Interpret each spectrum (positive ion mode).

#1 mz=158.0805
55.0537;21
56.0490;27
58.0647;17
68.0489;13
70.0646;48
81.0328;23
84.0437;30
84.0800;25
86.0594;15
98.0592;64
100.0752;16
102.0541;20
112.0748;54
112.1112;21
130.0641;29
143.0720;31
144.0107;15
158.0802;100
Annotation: The ion is C7H12NO3+. (p = 0.99). Retention 7.2 min.
Fragment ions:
  55.0537 C4H7+
  56.0490 C3H6N+
  58.0647 C3H8N+
  68.0489 C4H6N+ (C3H6O3 lost)
  70.0646 C4H8N+ (C3H4O3 lost)
  81.0328 C5H5O+ (C2H7NO2 lost)
  84.0437 C4H6NO+ (C3H6O2 lost)
  84.0800 C5H10N+ (C2H2O3 lost)
  86.0594 C4H8NO+ (C3H4O2 lost)
  98.0592 C5H8NO+ (C2H4O2 lost)
  100.0752 C5H10NO+ (C2H2O2 lost)
  102.0541 C4H8NO2+ (C3H4O lost)
  112.0748 C6H10NO+ (CH2O2 lost)
  158.0802 precursor

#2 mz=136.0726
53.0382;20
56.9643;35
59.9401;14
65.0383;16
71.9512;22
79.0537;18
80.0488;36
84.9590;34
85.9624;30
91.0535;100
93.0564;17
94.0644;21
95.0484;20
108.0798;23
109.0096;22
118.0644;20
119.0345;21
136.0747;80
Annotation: The ion is C8H10NO+. (p = 0.92). Retention 7.2 min.
Fragment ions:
  53.0382 C4H5+ (C4H5NO lost)
  65.0383 C5H5+ (C3H5NO lost)
  79.0537 C6H7+ (C2H3NO lost)
  80.0488 C5H6N+ (C3H4O lost)
  91.0535 C7H7+ (CH3NO lost)
  94.0644 C6H8N+ (C2H2O lost)
  95.0484 C6H7O+ (C2H3N lost)
  108.0798 C7H10N+ (CO lost)
  118.0644 C8H8N+ (H2O lost)
  136.0747 precursor

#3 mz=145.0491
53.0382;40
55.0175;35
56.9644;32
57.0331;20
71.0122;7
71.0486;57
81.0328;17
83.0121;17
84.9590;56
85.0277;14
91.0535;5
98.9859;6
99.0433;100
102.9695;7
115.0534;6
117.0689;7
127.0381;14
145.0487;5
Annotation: The ion is C6H9O4+. (p = 1.00). Retention 7.2 min.
Fragment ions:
  53.0382 C4H5+ (C2H4O4 lost)
  55.0175 C3H3O+ (C3H6O3 lost)
  57.0331 C3H5O+ (C3H4O3 lost)
  71.0122 C3H3O2+ (C3H6O2 lost)
  71.0486 C4H7O+ (C2H2O3 lost)
  81.0328 C5H5O+ (CH2O2 + H2O lost)
  83.0121 C4H3O2+ (C2H6O2 lost)
  85.0277 C4H5O2+ (C2H4O2 lost)
  99.0433 C5H7O2+ (CH2O2 lost)
  127.0381 C6H7O3+ (H2O lost)
  145.0487 precursor

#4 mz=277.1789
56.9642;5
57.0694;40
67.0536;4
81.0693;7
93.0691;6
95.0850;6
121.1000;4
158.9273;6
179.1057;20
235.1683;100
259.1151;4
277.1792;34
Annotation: The ion is C17H25O3+. (p = 0.99). Retention 7.2 min.
Fragment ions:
  57.0694 C4H9+
  67.0536 C5H7+
  81.0693 C6H9+
  93.0691 C7H9+
  95.0850 C7H11+
  121.1000 C9H13+
  179.1057 C11H15O2+ (C6H10O lost)
  235.1683 C15H23O2+ (C2H2O lost)
  277.1792 precursor

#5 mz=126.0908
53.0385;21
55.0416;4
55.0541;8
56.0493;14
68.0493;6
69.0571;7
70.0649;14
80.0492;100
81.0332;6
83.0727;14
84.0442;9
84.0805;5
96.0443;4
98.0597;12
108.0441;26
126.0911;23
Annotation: The ion is C7H12NO+. (p = 0.99). Retention 7.2 min.
Fragment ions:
  53.0385 C4H5+ (C3H7NO lost)
  55.0541 C4H7+ (C3H5NO lost)
  56.0493 C3H6N+ (C4H6O lost)
  68.0493 C4H6N+ (C3H6O lost)
  70.0649 C4H8N+ (C3H4O lost)
  80.0492 C5H6N+ (C2H6O lost)
  81.0332 C5H5O+ (C2H7N lost)
  84.0442 C4H6NO+ (C3H6 lost)
  84.0805 C5H10N+ (C2H2O lost)
  96.0443 C5H6NO+ (C2H6 lost)
  98.0597 C5H8NO+ (C2H4 lost)
  126.0911 precursor

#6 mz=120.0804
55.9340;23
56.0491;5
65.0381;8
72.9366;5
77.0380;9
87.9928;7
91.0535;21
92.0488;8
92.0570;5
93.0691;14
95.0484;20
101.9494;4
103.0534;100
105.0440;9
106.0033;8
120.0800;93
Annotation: The ion is C8H10N+. (p = 0.99). Retention 7.2 min.
Fragment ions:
  56.0491 C3H6N+ (C5H4 lost)
  65.0381 C5H5+ (C3H5N lost)
  77.0380 C6H5+ (C2H5N lost)
  91.0535 C7H7+ (CH3N lost)
  92.0488 C6H6N+ (C2H4 lost)
  93.0691 C7H9+ (HCN lost)
  103.0534 C8H7+ (NH3 lost)
  120.0800 precursor

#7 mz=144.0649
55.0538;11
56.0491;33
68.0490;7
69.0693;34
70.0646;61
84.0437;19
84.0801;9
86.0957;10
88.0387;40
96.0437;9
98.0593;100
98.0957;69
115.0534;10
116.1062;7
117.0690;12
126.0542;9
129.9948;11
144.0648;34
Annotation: The ion is C6H10NO3+. (p = 0.95). Retention 7.3 min.
Fragment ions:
  55.0538 C4H7+ (C2H3NO3 lost)
  56.0491 C3H6N+ (C3H4O3 lost)
  68.0490 C4H6N+ (C2H4O3 lost)
  69.0693 C5H9+ (CHNO3 lost)
  70.0646 C4H8N+ (C2H2O3 lost)
  84.0437 C4H6NO+ (C2H4O2 lost)
  88.0387 C3H6NO2+ (C3H4O lost)
  96.0437 C5H6NO+ (CH4O2 lost)
  98.0593 C5H8NO+ (CH2O2 lost)
  126.0542 C6H8NO2+ (H2O lost)
  144.0648 precursor

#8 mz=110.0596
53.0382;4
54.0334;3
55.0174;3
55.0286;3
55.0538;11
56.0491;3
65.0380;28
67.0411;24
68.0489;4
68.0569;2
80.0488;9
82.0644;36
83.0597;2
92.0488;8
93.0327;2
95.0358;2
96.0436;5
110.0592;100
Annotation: The ion is C6H8NO+. May be an in-source fragment. (p = 1.00). Retention 7.3 min.
Fragment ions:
  53.0382 C4H5+ (C2H3NO lost)
  54.0334 C3H4N+ (C3H4O lost)
  55.0174 C3H3O+ (C3H5N lost)
  55.0538 C4H7+ (C2HNO lost)
  56.0491 C3H6N+ (C3H2O lost)
  65.0380 C5H5+ (CH3NO lost)
  68.0489 C4H6N+ (C2H2O lost)
  80.0488 C5H6N+ (CH2O lost)
  82.0644 C5H8N+ (CO lost)
  92.0488 C6H6N+ (H2O lost)
  93.0327 C6H5O+ (NH3 lost)
  96.0436 C5H6NO+ (CH2 lost)
  110.0592 precursor

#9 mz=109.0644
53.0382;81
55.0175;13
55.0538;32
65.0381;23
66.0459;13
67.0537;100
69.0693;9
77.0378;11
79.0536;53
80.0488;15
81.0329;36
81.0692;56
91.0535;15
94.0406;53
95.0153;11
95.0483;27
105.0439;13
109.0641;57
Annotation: The ion is C7H9O+. (p = 1.00). Retention 7.3 min.
Fragment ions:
  53.0382 C4H5+ (C3H4O lost)
  55.0175 C3H3O+ (C4H6 lost)
  55.0538 C4H7+ (C3H2O lost)
  65.0381 C5H5+ (C2H4O lost)
  67.0537 C5H7+ (C2H2O lost)
  77.0378 C6H5+ (CH4O lost)
  79.0536 C6H7+ (CH2O lost)
  81.0329 C5H5O+ (C2H4 lost)
  81.0692 C6H9+ (CO lost)
  91.0535 C7H7+ (H2O lost)
  94.0406 C6H6O+•
  95.0483 C6H7O+ (CH2 lost)
  109.0641 precursor

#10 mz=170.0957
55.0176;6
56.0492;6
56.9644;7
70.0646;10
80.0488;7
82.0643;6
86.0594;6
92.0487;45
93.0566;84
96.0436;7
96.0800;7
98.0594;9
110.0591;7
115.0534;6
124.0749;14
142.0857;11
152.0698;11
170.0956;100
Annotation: The ion is C12H12N+. Likely class: Benzene and substituted derivatives. (p = 1.00). Retention 7.3 min.
Fragment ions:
  56.0492 C3H6N+
  70.0646 C4H8N+
  80.0488 C5H6N+ (C7H6 lost)
  82.0643 C5H8N+ (C7H4 lost)
  92.0487 C6H6N+ (C6H6 lost)
  93.0566 C6H7N+•
  115.0534 C9H7+ (C3H5N lost)
  170.0956 precursor

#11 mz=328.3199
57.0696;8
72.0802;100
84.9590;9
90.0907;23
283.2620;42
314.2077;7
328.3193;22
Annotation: Likely formula C20H41NO2 ([M+H]+, ion C20H42NO2+). Likely class: Fatty Acyls. (p = 0.97). Retention 7.3 min.
Fragment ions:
  57.0696 C4H9+
  72.0802 C4H10N+
  90.0907 C4H12NO+
  283.2620 C18H35O2+ (C2H7N lost)
  328.3193 precursor
Structure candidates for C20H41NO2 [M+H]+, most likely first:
  2-(dimethylamino)ethyl hexadecanoate, CCCCCCCCCCCCCCCC(=O)OCCN(C)C 0.16
  1-(dimethylamino)ethyl hexadecanoate, CCCCCCCCCCCCCCCC(=O)OC(C)N(C)C 0.09
  something else 0.75

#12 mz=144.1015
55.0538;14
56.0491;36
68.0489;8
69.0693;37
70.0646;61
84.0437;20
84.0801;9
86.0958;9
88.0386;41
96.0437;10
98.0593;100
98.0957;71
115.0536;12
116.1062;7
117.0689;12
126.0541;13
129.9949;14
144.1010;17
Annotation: The ion is C7H14NO2+. May be an in-source fragment. (p = 0.99). Retention 7.3 min.
Fragment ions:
  55.0538 C4H7+ (C3H7NO2 lost)
  56.0491 C3H6N+ (C4H8O2 lost)
  68.0489 C4H6N+ (C3H8O2 lost)
  69.0693 C5H9+ (C2H5NO2 lost)
  70.0646 C4H8N+ (C3H6O2 lost)
  84.0437 C4H6NO+ (C3H8O lost)
  84.0801 C5H10N+ (C2H4O2 lost)
  86.0958 C5H12N+ (C2H2O2 lost)
  88.0386 C3H6NO2+ (C4H8 lost)
  96.0437 C5H6NO+ (C2H8O lost)
  98.0593 C5H8NO+ (C2H6O lost)
  98.0957 C6H12N+ (CH2O2 lost)
  116.1062 C6H14NO+ (CO lost)
  144.1010 precursor

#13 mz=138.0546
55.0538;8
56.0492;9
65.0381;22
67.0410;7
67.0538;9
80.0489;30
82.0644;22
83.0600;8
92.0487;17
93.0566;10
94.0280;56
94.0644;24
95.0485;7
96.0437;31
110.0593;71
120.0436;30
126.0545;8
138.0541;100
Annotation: The ion is C7H8NO2+. (p = 1.00). Retention 7.3 min.
Fragment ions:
  55.0538 C4H7+ (C3HNO2 lost)
  56.0492 C3H6N+ (C4H2O2 lost)
  65.0381 C5H5+ (C2H3NO2 lost)
  67.0538 C5H7+ (C2HNO2 lost)
  80.0489 C5H6N+ (C2H2O2 lost)
  82.0644 C5H8N+ (C2O2 lost)
  92.0487 C6H6N+ (CH2O2 lost)
  93.0566 C6H7N+•
  94.0280 C5H4NO+ (C2H4O lost)
  94.0644 C6H8N+ (CO2 lost)
  95.0485 C6H7O+ (HNCO lost)
  96.0437 C5H6NO+ (C2H2O lost)
  110.0593 C6H8NO+ (CO lost)
  120.0436 C7H6NO+ (H2O lost)
  138.0541 precursor

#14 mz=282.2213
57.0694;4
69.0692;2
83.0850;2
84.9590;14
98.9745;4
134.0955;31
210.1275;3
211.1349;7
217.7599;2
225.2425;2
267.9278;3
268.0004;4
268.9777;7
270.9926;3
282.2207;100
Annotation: The ion is C20H28N+. (p = 0.98). Retention 7.3 min.
Fragment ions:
  57.0694 C4H9+
  69.0692 C5H9+
  83.0850 C6H11+
  134.0955 C9H12N+
  211.1349 C15H17N+•
  282.2207 precursor
Structure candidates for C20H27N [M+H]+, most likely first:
  N-phenyl-4-(2,4,4-trimethylpentan-2-yl)aniline, CC(C)(C)CC(C)(C)c1ccc(Nc2ccccc2)cc1 0.14
  DBDPA, CC(C)(C)c1ccc(Nc2ccc(C(C)(C)C)cc2)cc1 0.04
  something else 0.82

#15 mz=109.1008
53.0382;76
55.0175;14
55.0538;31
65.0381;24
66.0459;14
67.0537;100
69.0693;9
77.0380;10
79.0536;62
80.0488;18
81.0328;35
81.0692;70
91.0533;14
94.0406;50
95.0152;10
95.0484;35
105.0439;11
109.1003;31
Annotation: The ion is C8H13+. (p = 0.99). Retention 7.3 min.
Fragment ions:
  53.0382 C4H5+ (C4H8 lost)
  55.0538 C4H7+ (C4H6 lost)
  65.0381 C5H5+ (C3H8 lost)
  67.0537 C5H7+ (C3H6 lost)
  69.0693 C5H9+ (C3H4 lost)
  79.0536 C6H7+ (C2H6 lost)
  81.0692 C6H9+ (C2H4 lost)
  109.1003 precursor

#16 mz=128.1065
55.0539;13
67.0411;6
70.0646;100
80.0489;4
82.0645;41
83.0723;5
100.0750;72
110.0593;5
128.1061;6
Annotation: The ion is C7H14NO+. (p = 0.92). Retention 7.3 min.
Fragment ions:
  55.0539 C4H7+ (C3H7NO lost)
  70.0646 C4H8N+ (C3H6O lost)
  80.0489 C5H6N+ (C2H8O lost)
  82.0645 C5H8N+ (C2H6O lost)
  100.0750 C5H10NO+ (C2H4 lost)
  128.1061 precursor

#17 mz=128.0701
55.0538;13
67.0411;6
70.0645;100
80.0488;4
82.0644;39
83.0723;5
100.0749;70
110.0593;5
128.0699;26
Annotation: The ion is C6H10NO2+. (p = 0.99). Retention 7.3 min.
Fragment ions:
  55.0538 C4H7+ (C2H3NO2 lost)
  70.0645 C4H8N+ (C2H2O2 lost)
  80.0488 C5H6N+ (CH4O2 lost)
  82.0644 C5H8N+ (CH2O2 lost)
  100.0749 C5H10NO+ (CO lost)
  110.0593 C6H8NO+ (H2O lost)
  128.0699 precursor

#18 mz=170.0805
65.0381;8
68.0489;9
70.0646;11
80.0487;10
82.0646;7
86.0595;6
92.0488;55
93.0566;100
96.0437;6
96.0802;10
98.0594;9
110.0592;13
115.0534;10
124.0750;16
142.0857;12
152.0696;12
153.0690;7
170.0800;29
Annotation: Likely formula C8H11NO3 ([M+H]+, ion C8H12NO3+). (p = 0.71). Retention 7.3 min.
Fragment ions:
  65.0381 C5H5+
  68.0489 C4H6N+
  70.0646 C4H8N+
  80.0487 C5H6N+ (C3H6O3 lost)
  82.0646 C5H8N+ (C3H4O3 lost)
  86.0595 C4H8NO+ (C4H4O2 lost)
  92.0488 C6H6N+ (C2H6O3 lost)
  93.0566 C6H7N+•
  96.0437 C5H6NO+ (C3H6O2 lost)
  96.0802 C6H10N+ (C2H2O3 lost)
  98.0594 C5H8NO+ (C3H4O2 lost)
  110.0592 C6H8NO+ (C2H4O2 lost)
  124.0750 C7H10NO+ (CH2O2 lost)
  142.0857 C7H12NO2+ (CO lost)
  152.0696 C8H10NO2+ (H2O lost)
  170.0800 precursor
Structure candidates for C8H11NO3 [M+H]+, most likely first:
  pyridoxine, Cc1ncc(CO)c(CO)c1O 0.12
  2-hydroxy-1-[1-(2-hydroxyethyl)pyrrol-2-yl]ethanone, O=C(CO)c1cccn1CCO 0.06
  7-(hydroxymethyl)-2,3-dihydro-1H-pyrrolizine-1,2-diol, OCc1ccn2c1C(O)C(O)C2 0.04
  something else 0.78

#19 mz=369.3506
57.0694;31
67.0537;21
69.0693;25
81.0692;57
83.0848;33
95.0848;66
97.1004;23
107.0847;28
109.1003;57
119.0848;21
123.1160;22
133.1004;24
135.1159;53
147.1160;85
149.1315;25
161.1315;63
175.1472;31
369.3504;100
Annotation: The ion is C27H45+. (p = 1.00). Retention 7.3 min.
Fragment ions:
  57.0694 C4H9+
  67.0537 C5H7+
  69.0693 C5H9+
  81.0692 C6H9+
  83.0848 C6H11+
  95.0848 C7H11+
  97.1004 C7H13+
  107.0847 C8H11+
  109.1003 C8H13+
  119.0848 C9H11+
  123.1160 C9H15+
  133.1004 C10H13+
  135.1159 C10H15+
  147.1160 C11H15+
  149.1315 C11H17+
  161.1315 C12H17+
  175.1472 C13H19+
  369.3504 precursor

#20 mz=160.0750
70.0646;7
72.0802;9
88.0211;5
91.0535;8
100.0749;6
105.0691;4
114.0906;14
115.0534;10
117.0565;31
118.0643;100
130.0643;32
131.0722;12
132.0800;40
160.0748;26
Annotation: Likely formula C10H9NO ([M+H]+, ion C10H10NO+). (p = 0.98). Retention 7.3 min.
Fragment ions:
  91.0535 C7H7+ (C3H3NO lost)
  105.0691 C8H9+ (C2HNO lost)
  115.0534 C9H7+ (CH3NO lost)
  117.0565 C8H7N+•
  118.0643 C8H8N+ (C2H2O lost)
  130.0643 C9H8N+ (CH2O lost)
  131.0722 C9H9N+•
  132.0800 C9H10N+ (CO lost)
  160.0748 precursor
Structure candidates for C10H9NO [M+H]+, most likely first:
  Indole-3-acetaldehyde, O=CCc1c[nH]c2ccccc12 0.37
  something else 0.63

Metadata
Organism: Homo sapiens
Mass spectrometer: Orbitrap Fusion Lumos
Preparation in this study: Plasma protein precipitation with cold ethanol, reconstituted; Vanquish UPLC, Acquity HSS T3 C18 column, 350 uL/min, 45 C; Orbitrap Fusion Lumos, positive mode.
Method: C18 HSS T3, positive mode
Group: suite 2 material C
Material: plasma (NIST RM 8231 suite)
Extract: cold ethanol protein precipitation
Study: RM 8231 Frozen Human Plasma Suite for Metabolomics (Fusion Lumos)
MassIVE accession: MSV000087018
